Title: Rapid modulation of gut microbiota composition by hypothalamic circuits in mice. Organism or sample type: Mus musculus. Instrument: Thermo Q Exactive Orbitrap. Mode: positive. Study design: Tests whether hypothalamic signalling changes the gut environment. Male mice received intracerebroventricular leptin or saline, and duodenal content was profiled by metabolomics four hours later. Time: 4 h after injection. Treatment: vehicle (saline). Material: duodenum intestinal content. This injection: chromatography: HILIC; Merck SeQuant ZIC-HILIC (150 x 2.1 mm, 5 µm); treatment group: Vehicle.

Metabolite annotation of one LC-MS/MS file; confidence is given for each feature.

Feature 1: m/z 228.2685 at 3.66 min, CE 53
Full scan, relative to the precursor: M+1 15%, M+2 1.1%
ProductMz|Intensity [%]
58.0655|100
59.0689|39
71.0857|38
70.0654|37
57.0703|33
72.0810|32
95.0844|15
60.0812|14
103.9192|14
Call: Assigned ions: 71.0857 C5H11+, 57.0703 C4H9+. Composition C15H34N+; not identified further. Confidence 0.99.

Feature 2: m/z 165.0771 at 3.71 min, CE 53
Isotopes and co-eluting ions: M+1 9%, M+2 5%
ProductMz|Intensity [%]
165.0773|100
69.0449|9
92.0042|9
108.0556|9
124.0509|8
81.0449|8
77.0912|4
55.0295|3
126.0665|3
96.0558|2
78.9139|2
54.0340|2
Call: Composition C7H9N4O+; not identified further. Confidence 0.96.

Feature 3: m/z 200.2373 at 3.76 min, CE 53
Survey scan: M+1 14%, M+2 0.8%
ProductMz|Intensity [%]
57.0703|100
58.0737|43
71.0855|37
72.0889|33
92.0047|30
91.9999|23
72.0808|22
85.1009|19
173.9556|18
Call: Composition C13H30N+; not identified further. Class: Organonitrogen compounds. Confidence 1.00.

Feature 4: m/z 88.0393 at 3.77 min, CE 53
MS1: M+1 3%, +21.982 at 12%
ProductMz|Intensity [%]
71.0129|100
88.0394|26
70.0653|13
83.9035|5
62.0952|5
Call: Composition C3H6NO2+; not identified further. Confidence 1.00.

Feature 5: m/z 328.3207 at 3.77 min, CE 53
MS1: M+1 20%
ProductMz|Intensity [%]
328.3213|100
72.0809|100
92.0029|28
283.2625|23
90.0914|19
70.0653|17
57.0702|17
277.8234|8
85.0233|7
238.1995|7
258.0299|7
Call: Fragments: 283.2625 C18H35O2+, 72.0809 C4H10N+. Likely formula C20H41NO2 ([M+H]+, ion C20H42NO2+). Class: Fatty Acyls. Confidence 0.97.
Chance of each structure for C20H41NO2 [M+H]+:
  2-(dimethylamino)ethyl hexadecanoate, CCCCCCCCCCCCCCCC(=O)OCCN(C)C 0.16
  1-(dimethylamino)ethyl hexadecanoate, CCCCCCCCCCCCCCCC(=O)OC(C)N(C)C 0.09
  not listed 0.75

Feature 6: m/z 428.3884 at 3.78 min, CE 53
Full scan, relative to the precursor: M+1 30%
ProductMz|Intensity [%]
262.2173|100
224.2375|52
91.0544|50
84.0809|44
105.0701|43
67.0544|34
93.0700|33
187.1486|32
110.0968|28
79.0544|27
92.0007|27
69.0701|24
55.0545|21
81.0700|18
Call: Fragment formulas: 262.2173 C17H28NO+, 224.2375 C15H30N+. Tentative composition C29H50NO+. Confidence 0.69.

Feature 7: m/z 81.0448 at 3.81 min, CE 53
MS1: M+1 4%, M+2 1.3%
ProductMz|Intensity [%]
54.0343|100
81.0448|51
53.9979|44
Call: Likely formula C4H4N2 ([M+H]+, ion C4H5N2+). Confidence 0.90.
Chance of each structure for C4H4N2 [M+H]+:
  Pyrimidine, c1cncnc1 0.30
  Pyrazine, c1cnccn1 0.17
  Succinonitrile, N#CCCC#N 0.09
  Pyridazine, c1ccnnc1 0.08
  cyclobut-3-ene-1,2-diimine, N=c1ccc1=N 0.06
  not listed 0.30

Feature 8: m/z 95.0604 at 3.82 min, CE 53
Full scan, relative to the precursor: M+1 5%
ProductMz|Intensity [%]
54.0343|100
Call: Composition C5H7N2+; not identified further. Confidence 0.97.

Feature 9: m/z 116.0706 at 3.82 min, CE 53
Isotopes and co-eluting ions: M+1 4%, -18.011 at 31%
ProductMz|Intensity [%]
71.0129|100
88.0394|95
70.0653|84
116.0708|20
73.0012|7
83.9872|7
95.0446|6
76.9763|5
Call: Assigned ions: 88.0394 C3H6NO2+, 71.0129 C3H3O2+, 70.0653 C4H8N+. Likely formula C5H9NO2 ([M+H]+, ion C5H10NO2+). Confidence 0.97.

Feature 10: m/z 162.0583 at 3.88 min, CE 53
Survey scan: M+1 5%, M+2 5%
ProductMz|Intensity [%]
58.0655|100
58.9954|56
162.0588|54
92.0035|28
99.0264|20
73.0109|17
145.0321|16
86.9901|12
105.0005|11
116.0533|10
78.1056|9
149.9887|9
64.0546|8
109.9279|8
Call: Main product ions: 99.0264 C5H7S+, 73.0109 C3H5S+, 58.9954 C2H3S+, 58.0655 C3H8N+. Likely formula C6H11NO2S ([M+H]+, ion C6H12NO2S+). Class: Carboxylic acids and derivatives. Confidence 0.97.
Chance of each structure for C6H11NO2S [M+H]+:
  CC1(C)NC(C(=O)O)CS1 0.29
  2-ethyl-1,3-thiazolidine-4-carboxylic acid, CCC1NC(C(=O)O)CS1 0.24
  6-methylthiomorpholine-3-carboxylic acid, CC1CNC(C(=O)O)CS1 0.04
  not listed 0.43

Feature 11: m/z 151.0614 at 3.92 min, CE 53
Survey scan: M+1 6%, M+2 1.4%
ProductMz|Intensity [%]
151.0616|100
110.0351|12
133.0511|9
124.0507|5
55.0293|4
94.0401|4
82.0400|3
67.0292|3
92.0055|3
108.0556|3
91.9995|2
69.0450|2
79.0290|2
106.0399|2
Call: Composition C6H7N4O+; not identified further. Class: Imidazopyrimidines. Confidence 1.00.

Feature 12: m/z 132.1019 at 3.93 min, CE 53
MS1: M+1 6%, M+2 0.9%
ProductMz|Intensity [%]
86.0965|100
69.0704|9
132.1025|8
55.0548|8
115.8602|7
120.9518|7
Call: Fragment formulas: 86.0965 C5H12N+, 69.0704 C5H9+, 55.0548 C4H7+. Likely formula C6H13NO2 ([M+H]+, ion C6H14NO2+). Class: Carboxylic acids and derivatives. Confidence 0.99.
Chance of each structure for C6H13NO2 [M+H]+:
  Leucine, CC(C)CC(N)C(=O)O 0.26
  Isoleucine, CCC(C)C(N)C(=O)O 0.08
  not listed 0.66

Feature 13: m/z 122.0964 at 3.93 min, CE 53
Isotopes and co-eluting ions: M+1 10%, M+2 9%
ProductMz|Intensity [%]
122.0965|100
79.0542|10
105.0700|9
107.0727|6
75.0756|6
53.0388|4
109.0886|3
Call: Likely formula C8H11N ([M+H]+, ion C8H12N+). Class: Benzene and substituted derivatives. Confidence 0.97.
Chance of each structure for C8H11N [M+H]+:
  2,6-Xylidine, Cc1cccc(C)c1N 0.14
  2,3-Xylidine, Cc1cccc(N)c1C 0.09
  2,5-Xylidine, Cc1ccc(C)c(N)c1 0.09
  3,4-Dimethylaniline, Cc1ccc(N)cc1C 0.06
  2,4-Dimethylaniline, Cc1ccc(N)c(C)c1 0.06
  not listed 0.56

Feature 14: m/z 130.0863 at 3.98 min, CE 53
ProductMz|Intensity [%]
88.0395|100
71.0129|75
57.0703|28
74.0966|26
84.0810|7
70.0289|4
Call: Peaks explained: 88.0395 C3H6NO2+, 71.0129 C3H3O2+, 57.0703 C4H9+. Likely formula C6H11NO2 ([M+H]+, ion C6H12NO2+). Confidence 0.95.
Chance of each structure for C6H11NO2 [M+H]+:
  CC(C)NC(=O)C=CO (in silico) 0.09
  3-propoxyprop-2-enamide, CCCOC=CC(N)=O 0.03
  3-hydroxy-N-propylprop-2-enamide, CCCNC(=O)C=CO 0.03
  not listed 0.85

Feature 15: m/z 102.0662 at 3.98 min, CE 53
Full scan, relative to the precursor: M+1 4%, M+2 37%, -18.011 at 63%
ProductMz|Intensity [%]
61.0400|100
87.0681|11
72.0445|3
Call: Composition C3H8N3O+; not identified further. Confidence 1.00.

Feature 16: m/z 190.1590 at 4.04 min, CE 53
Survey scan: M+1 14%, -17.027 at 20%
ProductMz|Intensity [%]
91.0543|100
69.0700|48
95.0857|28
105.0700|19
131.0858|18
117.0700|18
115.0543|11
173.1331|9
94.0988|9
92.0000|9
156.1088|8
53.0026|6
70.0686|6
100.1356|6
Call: Composition C13H20N+; not identified further. Confidence 1.00.

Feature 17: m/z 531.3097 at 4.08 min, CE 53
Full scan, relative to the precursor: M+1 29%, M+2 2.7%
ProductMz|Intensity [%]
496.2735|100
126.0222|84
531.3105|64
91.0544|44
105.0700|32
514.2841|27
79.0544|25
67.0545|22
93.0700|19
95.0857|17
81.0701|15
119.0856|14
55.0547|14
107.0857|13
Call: Tentative composition C26H47N2O7S+. Another ion of the same compound would help confirm this. Confidence 0.59.

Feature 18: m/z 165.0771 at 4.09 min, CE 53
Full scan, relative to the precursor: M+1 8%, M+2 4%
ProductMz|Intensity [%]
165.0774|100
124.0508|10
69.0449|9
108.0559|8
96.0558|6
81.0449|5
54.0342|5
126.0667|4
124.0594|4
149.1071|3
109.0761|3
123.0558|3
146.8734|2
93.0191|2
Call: Peaks explained: 124.0508 C5H6N3O+, 108.0559 C5H6N3+, 96.0558 C4H6N3+, 69.0449 C3H5N2+. Composition C7H9N4O+; not identified further. Class: Imidazopyrimidines. Confidence 1.00.

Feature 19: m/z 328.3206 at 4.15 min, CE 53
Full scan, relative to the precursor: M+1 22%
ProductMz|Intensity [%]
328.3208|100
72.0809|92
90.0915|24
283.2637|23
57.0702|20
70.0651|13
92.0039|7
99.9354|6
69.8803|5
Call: Likely formula C20H41NO2 ([M+H]+, ion C20H42NO2+). Class: Fatty Acyls. Confidence 0.98.
Chance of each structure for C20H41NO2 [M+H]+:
  2-(dimethylamino)ethyl hexadecanoate, CCCCCCCCCCCCCCCC(=O)OCCN(C)C 0.16
  1-(dimethylamino)ethyl hexadecanoate, CCCCCCCCCCCCCCCC(=O)OC(C)N(C)C 0.09
  not listed 0.75

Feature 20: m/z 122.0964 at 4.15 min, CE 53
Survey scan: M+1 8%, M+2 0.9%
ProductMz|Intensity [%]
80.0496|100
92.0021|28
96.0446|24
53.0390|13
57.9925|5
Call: Fragment formulas: 80.0496 C5H6N+, 53.0390 C4H5+. Composition C8H12N+; not identified further. Confidence 0.98.

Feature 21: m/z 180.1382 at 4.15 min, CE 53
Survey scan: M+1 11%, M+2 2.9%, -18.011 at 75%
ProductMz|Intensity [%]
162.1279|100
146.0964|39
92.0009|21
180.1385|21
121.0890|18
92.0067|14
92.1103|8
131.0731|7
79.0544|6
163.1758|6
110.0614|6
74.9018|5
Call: Composition C11H18NO+; not identified further. Confidence 1.00.

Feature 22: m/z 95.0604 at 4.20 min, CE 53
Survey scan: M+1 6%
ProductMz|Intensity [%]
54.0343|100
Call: Composition C5H7N2+; not identified further. Possibly formed in the source. Confidence 0.96.

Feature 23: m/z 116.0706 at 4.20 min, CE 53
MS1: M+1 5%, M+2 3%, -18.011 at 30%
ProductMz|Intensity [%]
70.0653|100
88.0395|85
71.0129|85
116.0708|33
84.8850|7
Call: Likely formula C5H9NO2 ([M+H]+, ion C5H10NO2+). Confidence 0.97.

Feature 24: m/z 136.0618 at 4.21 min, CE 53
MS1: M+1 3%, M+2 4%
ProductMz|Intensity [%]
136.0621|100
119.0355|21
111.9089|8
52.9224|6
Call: Composition C5H6N5+; not identified further. Possibly formed in the source. Confidence 1.00.

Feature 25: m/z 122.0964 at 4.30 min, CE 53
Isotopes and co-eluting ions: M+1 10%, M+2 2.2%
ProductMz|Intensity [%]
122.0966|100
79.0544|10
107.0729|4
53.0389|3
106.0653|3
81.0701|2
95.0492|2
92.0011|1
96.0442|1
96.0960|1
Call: Composition C8H12N+; not identified further. Class: Pyridines and derivatives. Confidence 1.00.

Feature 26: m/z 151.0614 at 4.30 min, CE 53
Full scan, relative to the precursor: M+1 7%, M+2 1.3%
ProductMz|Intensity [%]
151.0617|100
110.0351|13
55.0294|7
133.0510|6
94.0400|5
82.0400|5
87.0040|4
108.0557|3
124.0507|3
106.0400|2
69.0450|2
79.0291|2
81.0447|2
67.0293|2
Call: Composition C6H7N4O+; not identified further. Class: Imidazopyrimidines. Confidence 1.00.

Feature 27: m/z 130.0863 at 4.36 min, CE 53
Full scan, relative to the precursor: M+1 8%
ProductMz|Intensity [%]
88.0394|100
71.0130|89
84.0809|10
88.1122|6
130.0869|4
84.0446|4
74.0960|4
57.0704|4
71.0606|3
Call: Likely formula C6H11NO2 ([M+H]+, ion C6H12NO2+). Confidence 0.95.
Chance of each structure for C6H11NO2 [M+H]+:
  CC(C)NC(=O)C=CO (in silico) 0.09
  3-propoxyprop-2-enamide, CCCOC=CC(N)=O 0.03
  3-hydroxy-N-propylprop-2-enamide, CCCNC(=O)C=CO 0.03
  not listed 0.85

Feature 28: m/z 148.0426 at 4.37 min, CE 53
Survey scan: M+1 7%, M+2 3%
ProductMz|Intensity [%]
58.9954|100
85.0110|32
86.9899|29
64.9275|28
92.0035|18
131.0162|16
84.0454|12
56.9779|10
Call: Fragment formulas: 85.0110 C4H5S+, 58.9954 C2H3S+. Composition C5H10NO2S+; not identified further. Class: Carboxylic acids and derivatives. Confidence 1.00.

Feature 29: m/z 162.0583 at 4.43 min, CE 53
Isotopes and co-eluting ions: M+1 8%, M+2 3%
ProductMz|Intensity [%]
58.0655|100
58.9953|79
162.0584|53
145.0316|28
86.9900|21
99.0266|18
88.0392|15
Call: Composition C6H12NO2S+; not identified further. Class: Carboxylic acids and derivatives. Confidence 1.00.

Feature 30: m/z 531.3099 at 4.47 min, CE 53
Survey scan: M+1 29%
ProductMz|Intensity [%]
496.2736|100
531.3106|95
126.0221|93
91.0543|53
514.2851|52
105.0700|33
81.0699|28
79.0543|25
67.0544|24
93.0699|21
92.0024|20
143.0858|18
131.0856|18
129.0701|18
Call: C26H47N2O7S+ fits the precursor and fragments; [M+NH4]+ of C26H43NO7S. Structure not assigned.
